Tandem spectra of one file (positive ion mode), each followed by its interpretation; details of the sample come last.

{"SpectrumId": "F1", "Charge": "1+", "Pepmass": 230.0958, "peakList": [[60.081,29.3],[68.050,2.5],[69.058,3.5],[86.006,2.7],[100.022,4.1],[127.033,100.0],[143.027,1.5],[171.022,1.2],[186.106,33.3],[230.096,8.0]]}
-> Ergothioneine, C9H15N3O2S, [M+H]+, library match (level 2). SMILES C[N+](C)(C)C(Cc1c[nH]c(=S)[nH]1)C(=O)[O-]. Class: Carboxylic acids and derivatives. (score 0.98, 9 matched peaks). RT = 1.0 min

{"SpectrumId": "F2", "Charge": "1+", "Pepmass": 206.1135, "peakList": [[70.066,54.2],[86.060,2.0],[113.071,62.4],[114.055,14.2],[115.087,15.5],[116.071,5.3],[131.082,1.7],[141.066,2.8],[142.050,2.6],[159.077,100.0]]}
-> C7H16N3O4+; most likely C7H15N3O4 as [M+H]+. No structure assigned. Class: Carboxylic acids and derivatives. Estimated probability 0.95. RT = 1.0 min

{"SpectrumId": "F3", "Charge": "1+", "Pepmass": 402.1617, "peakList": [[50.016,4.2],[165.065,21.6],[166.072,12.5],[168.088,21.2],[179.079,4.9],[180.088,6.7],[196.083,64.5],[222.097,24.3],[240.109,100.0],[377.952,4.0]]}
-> C15H24N5O8+; most likely C15H23N5O8 as [M+H]+. No structure assigned. Class: Pteridines and derivatives. Estimated probability 0.97. RT = 1.0 min.
Structure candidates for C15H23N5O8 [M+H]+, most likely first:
- CC(OC1OC(CO)C(O)C(O)C1O)C(O)C1=Nc2c(nc(N)[nH]c2=O)NC1 (in silico) 0.17
- something else 0.83

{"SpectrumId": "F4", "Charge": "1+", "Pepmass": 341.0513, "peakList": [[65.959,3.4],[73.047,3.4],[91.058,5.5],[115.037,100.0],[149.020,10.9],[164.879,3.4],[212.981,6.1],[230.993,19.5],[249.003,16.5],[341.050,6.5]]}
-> C9H18NaO10S+; most likely C9H18O10S as [M+Na]+. No structure assigned. Class: Glycerolipids. Another ion of the same compound would help confirm this. Estimated probability 0.91. RT = 1.0 min

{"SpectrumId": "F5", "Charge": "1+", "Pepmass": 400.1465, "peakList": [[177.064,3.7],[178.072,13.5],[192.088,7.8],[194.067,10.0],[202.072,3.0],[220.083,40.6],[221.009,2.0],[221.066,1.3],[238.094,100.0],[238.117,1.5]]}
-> C15H22N5O8+; most likely C15H21N5O8 as [M+H]+. No structure assigned. Estimated probability 0.99. RT = 1.2 min.
Structure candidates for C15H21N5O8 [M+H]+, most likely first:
- biopterin-a-glucoside, CC(OC1OC(CO)C(O)C(O)C1O)C(O)c1cnc2nc(N)[nH]c(=O)c2n1 0.13
- something else 0.87

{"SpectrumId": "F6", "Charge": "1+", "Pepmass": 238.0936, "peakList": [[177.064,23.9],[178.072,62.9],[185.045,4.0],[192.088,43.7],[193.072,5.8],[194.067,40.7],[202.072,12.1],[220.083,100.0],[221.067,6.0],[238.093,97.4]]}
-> The ion is C9H12N5O3+. Class: Pteridines and derivatives. Estimated probability 1.00. RT = 1.2 min

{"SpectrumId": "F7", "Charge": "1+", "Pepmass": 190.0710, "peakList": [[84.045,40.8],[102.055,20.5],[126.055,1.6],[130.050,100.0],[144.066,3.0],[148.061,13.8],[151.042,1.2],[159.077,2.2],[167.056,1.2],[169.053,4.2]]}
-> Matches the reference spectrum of N-acetyl-dl-glutamic acid. Formula C7H11NO5, ion [M+H]+, structure CC(=O)NC(CCC(=O)O)C(=O)O. Belongs to Organic acids and derivatives > Carboxylic acids and derivatives. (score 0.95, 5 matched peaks). RT = 1.2 min

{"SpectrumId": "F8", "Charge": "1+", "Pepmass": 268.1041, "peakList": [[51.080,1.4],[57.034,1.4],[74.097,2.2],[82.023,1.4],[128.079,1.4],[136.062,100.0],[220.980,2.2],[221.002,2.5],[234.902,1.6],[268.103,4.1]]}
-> C10H14N5O4+; most likely C10H13N5O4 as [M+H]+. No structure assigned. Class: Purine nucleosides. Estimated probability 0.95. RT = 1.4 min.
Structure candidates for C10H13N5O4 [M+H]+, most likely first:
- Adenosine, Nc1ncnc2c1ncn2C1OC(CO)C(O)C1O 0.33
- 2-(hydroxymethyl)-5-(2-imino-1H-purin-9-yl)oxolane-3,4-diol, N=c1nc2c(c[nH]1)ncn2C1OC(CO)C(O)C1O 0.08
- something else 0.59

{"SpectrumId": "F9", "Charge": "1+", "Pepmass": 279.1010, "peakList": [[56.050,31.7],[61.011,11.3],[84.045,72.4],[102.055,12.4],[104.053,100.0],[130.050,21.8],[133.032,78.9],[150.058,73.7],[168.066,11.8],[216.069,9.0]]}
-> Neutral formula C10H18N2O5S ([M+H]+); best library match gamma-Glutamylmethionine, SMILES CSCCC(NC(=O)CCC(N)C(=O)O)C(=O)O. Belongs to Carboxylic acids and derivatives. RT = 1.5 min

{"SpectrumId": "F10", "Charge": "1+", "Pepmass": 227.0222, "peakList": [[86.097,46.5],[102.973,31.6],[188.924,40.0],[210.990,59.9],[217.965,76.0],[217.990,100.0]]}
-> Unassigned. RT = 1.6 min

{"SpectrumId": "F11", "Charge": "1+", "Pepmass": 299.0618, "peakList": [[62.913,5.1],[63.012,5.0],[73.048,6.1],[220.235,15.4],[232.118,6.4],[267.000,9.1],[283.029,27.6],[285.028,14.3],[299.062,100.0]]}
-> Not annotated. RT = 1.6 min

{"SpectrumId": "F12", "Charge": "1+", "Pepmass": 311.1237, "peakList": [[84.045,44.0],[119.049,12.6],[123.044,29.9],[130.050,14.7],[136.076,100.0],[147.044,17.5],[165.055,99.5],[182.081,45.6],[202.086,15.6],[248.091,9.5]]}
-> C14H18N2O6, seen as [M+H]+. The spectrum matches Glutamyltyrosine, OC(=O)C(Cc1ccc(O)cc1)N=C(O)CCC(N)C(=O)O (MSI level 2). (Organic acids and derivatives > Carboxylic acids and derivatives). RT = 1.6 min

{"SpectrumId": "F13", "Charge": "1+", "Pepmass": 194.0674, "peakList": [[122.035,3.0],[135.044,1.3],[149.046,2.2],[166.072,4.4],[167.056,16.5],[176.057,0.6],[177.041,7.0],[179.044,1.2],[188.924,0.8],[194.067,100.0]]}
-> C7H8N5O2+; most likely C7H7N5O2 as [M+H]+. No structure assigned. Class: Pteridines and derivatives. Estimated probability 1.00. RT = 1.7 min.
Structure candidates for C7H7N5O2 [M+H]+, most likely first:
- 6-(hydroxymethyl)-2-imino-1H-pteridin-4-ol, N=c1nc(O)c2nc(CO)cnc2[nH]1 0.43
- 2-amino-3-methyl-5H-pteridine-4,6-dione, Cn1c(N)nc2ncc(=O)[nH]c2c1=O 0.08
- 2-amino-7-methyl-3,5-dihydropteridine-4,6-dione, Cc1nc2[nH]c(=N)nc(O)c2[nH]c1=O 0.05
- 2-amino-3-methyl-8H-pteridine-4,7-dione, Cn1c(N)nc2[nH]c(=O)cnc2c1=O 0.03
- something else 0.41

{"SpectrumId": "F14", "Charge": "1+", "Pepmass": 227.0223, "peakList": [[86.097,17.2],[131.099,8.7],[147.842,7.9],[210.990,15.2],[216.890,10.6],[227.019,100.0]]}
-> Unknown. RT = 2.0 min

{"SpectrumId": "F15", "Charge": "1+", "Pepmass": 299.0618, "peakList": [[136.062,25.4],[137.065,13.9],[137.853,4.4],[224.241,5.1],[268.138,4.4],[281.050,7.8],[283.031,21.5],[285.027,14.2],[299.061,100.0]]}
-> Not annotated. RT = 2.0 min

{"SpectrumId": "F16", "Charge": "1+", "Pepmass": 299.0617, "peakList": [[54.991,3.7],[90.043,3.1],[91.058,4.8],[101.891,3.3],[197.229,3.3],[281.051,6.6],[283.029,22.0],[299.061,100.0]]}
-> Not annotated. RT = 2.1 min

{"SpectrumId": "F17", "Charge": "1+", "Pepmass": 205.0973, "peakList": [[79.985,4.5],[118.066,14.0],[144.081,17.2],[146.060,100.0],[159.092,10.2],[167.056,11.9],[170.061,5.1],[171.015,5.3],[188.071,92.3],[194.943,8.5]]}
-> C11H12N2O2, seen as [M+H]+. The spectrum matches Tryptophan, O=C(O)C(N)Cc1c[nH]c2ccccc12 (MSI level 2). Could also be O=C(O)CNCc1c[nH]c2ccccc12. Compound class: Organoheterocyclic compounds / Indoles and derivatives. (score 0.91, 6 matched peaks). RT = 2.2 min

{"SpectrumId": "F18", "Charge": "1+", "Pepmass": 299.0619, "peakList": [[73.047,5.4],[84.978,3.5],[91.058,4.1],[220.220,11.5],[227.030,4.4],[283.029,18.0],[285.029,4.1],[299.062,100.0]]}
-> No confident match or formula. RT = 2.4 min

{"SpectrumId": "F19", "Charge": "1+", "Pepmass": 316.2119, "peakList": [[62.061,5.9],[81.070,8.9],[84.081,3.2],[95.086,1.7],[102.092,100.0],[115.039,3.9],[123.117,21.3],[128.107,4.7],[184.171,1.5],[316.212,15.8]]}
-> C16H30NO5+; most likely C16H29NO5 as [M+H]+. No structure assigned. Class: Fatty Acyls. Estimated probability 0.91. RT = 2.7 min.
Structure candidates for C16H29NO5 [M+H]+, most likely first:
- COC(=O)CCC(=O)OCCN1C(C)(C)CC(O)CC1(C)C 0.11
- CC1(C)CC(OC(=O)CCCC(=O)O)CC(C)(C)N1CCO (in silico) 0.03
- COC(=O)CCC(=O)OC1CC(C)(C)N(CCO)C(C)(C)C1 (in silico) 0.03
- something else 0.83

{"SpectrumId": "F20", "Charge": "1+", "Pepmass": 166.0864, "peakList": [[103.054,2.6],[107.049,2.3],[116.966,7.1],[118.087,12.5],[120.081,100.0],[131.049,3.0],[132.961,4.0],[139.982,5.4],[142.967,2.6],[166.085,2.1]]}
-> Level 2: Phenylalanine | C9H11NO2 | [M+H]+ | NC(Cc1ccccc1)C(=O)O. Class: Organic acids and derivatives / Carboxylic acids and derivatives. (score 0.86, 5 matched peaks). RT = 3.2 min

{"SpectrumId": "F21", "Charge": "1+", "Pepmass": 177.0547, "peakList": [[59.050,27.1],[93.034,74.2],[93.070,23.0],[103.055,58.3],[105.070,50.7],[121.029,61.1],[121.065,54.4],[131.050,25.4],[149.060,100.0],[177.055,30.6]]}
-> The ion is C10H9O3+. Estimated probability 0.99. RT = 3.3 min.
Structure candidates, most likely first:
- 4-oxatricyclo[5.2.2.02,6]undeca-2(6),8-diene-3,5-dione, O=C1OC(=O)C2=C1C1C=CC2CC1 as [M+H]+ 0.20
- 9-oxapentacyclo[5.3.1.01,7.03,5.04,11]undecane-8,10-dione, O=C1OC(=O)C23CC4C5CC12C3C54 as [M+H]+ 0.08
- 2-ethyl-4,10-dioxatricyclo[5.2.1.02,6]dec-8-ene-3,5-dione, CCC12C(=O)OC(=O)C1C1C=CC2O1 as [M+H-H2O]+ 0.04
- something else 0.68

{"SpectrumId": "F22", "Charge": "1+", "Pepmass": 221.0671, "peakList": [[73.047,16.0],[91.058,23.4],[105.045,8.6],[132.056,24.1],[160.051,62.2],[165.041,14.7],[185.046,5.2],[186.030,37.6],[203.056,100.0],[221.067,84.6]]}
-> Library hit: 6-propionylpteridine-2,4(1H,3H)-dione; C9H8N4O3; [M+H]+; CCC(=O)c1cnc2[nH]c(=O)[nH]c(=O)c2n1. Belongs to Organoheterocyclic compounds > Pteridines and derivatives. RT = 3.8 min

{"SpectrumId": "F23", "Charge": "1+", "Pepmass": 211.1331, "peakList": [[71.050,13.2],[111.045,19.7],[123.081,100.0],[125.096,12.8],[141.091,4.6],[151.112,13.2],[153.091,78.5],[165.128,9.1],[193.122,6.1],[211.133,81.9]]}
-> The ion is C12H19O3+. Estimated probability 1.00. RT = 7.9 min

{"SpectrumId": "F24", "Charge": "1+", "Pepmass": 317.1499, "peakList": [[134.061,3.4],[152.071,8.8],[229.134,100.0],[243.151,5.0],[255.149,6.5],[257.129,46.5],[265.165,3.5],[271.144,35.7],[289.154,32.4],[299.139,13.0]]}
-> C17H21N2O4+; most likely C17H20N2O4 as [M+H]+. No structure assigned. Estimated probability 0.86. RT = 8.4 min.
Structure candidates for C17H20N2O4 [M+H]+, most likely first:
- CCC1=C(C)C(=O)NC1=Cc1[nH]c(C=O)c(CCC(=O)O)c1C (in silico) 0.11
- CCC1=C(C)C(=Cc2[nH]c(C=O)c(CCC(=O)O)c2C)NC1=O (in silico) 0.05
- something else 0.84

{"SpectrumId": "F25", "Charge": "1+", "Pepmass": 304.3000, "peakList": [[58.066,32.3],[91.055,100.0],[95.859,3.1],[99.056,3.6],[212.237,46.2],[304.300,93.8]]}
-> [M]+ of C21H38N: Benzododecinium, CCCCCCCCCCCC[N+](C)(C)Cc1ccccc1, or an isomer much like it. Class: Benzene and substituted derivatives. Estimated probability 0.97. RT = 10.6 min.
Structure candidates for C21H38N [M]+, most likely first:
- Benzododecinium, CCCCCCCCCCCC[N+](C)(C)Cc1ccccc1 0.97
- something else 0.03

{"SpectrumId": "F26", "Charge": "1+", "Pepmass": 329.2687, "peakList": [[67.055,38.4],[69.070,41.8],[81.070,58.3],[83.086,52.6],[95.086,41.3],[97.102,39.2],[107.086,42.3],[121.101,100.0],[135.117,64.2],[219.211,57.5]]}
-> C19H37O4+; most likely C19H36O4 as [M+H]+. No structure assigned. Class: Glycerolipids. Estimated probability 0.96. RT = 10.9 min

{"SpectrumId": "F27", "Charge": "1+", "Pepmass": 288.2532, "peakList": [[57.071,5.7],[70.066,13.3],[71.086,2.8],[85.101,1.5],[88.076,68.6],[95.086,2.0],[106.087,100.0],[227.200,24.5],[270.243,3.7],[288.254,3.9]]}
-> [M+H]+ of Lauryl diethanolamide (C16H33NO3); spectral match. CCCCCCCCCCCC(=O)N(CCO)CCO Chain, branch and double-bond positions are not determined. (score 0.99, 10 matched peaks). RT = 10.9 min

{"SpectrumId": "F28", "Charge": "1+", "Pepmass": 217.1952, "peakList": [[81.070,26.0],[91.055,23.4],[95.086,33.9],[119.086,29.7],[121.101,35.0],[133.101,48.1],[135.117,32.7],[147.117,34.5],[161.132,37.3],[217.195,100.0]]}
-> The ion is C16H25+. Estimated probability 1.00. RT = 11.0 min

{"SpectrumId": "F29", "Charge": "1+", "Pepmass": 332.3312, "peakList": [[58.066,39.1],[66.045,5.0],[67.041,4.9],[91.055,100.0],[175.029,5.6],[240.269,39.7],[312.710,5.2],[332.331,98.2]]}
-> The ion is C23H42N+. Estimated probability 1.00. RT = 11.1 min

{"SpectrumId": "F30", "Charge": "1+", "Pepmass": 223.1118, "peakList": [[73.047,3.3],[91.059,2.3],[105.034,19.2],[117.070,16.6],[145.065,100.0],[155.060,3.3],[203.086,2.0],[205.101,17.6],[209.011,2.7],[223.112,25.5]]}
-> C16H15O+; most likely C16H14O as [M+H]+. No structure assigned. Estimated probability 0.95. RT = 11.3 min.
Structure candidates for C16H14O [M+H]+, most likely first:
- 4-phenyl-3,4-dihydro-2H-naphthalen-1-one, O=C1CCC(c2ccccc2)c2ccccc21 0.09
- Dypnone, CC(=CC(=O)c1ccccc1)c1ccccc1 0.07
- something else 0.84

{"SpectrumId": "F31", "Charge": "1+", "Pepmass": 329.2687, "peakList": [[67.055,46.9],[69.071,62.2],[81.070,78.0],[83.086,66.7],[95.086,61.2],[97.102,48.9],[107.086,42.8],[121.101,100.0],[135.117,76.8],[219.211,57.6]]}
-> Lipid MG 16:1 (C19H36O4, [M+H]+); chains and positions are not fixed. Estimated probability 0.98. RT = 11.4 min

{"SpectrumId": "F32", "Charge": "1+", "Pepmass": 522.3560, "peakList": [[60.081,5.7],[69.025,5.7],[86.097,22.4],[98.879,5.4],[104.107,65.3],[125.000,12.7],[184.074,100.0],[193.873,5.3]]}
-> [M+H]+ of LPC 18:1, C26H52NO7P (rule-based lipid annotation). RT = 11.5 min

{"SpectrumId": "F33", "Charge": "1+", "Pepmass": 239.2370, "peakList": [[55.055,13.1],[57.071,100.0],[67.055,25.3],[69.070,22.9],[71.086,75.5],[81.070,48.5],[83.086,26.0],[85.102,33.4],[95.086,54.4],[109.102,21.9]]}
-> The ion is C16H31O+. Class: Fatty Acyls. Estimated probability 1.00. RT = 11.8 min

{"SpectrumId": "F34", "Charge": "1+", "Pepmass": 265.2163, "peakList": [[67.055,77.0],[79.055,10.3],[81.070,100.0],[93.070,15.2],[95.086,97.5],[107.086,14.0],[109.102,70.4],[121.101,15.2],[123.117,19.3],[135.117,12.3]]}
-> The ion is C17H29O2+. Class: Fatty Acyls. Estimated probability 1.00. RT = 11.8 min

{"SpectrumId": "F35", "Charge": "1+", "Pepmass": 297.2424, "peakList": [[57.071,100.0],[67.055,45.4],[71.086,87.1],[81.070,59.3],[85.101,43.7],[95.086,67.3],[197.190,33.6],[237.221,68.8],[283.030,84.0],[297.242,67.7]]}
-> The ion is C18H33O3+. Estimated probability 1.00. RT = 11.9 min

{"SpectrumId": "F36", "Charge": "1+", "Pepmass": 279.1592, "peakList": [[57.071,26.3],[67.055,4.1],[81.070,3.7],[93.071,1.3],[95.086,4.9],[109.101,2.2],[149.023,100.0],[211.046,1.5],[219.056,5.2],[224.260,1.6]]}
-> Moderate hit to Dibutyl phthalate, CCCCOC(=O)c1ccccc1C(=O)OCCCC; C16H22O4 as [M+H]+. The formula is firmer than the structure. Belongs to Benzene and substituted derivatives. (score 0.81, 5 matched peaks). RT = 11.9 min

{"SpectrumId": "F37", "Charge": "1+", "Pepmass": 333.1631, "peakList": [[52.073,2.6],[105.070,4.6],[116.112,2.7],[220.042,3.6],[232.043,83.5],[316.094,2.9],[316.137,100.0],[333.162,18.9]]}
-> The ion is C18H25N2O2S+. Estimated probability 0.96. RT = 12.0 min

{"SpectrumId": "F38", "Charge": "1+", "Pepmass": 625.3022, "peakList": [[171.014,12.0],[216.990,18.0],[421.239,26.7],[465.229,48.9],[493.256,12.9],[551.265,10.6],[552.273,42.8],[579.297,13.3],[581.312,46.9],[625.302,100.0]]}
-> C36H41N4O6+; most likely C36H40N4O6 as [M+H]+. No structure assigned. Class: Tetrapyrroles and derivatives. Estimated probability 0.96. RT = 12.3 min.
Structure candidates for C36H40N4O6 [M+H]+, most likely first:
- C=Cc1c(C)c2cc3nc(c(CC(=O)OC)c4nc(cc5[nH]c(cc1[nH]2)c(C)c5CC)C(C)=C4C(=O)O)C(CCC(=O)OC)C3C 0.22
- something else 0.78

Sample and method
Sample origin: Stanieria cyanosphaera SAG 33.87
Acquired on: Q Exactive HF
Run details: extract: 80% methanol; material: cell pellet; setting: shaking flask culture
Project: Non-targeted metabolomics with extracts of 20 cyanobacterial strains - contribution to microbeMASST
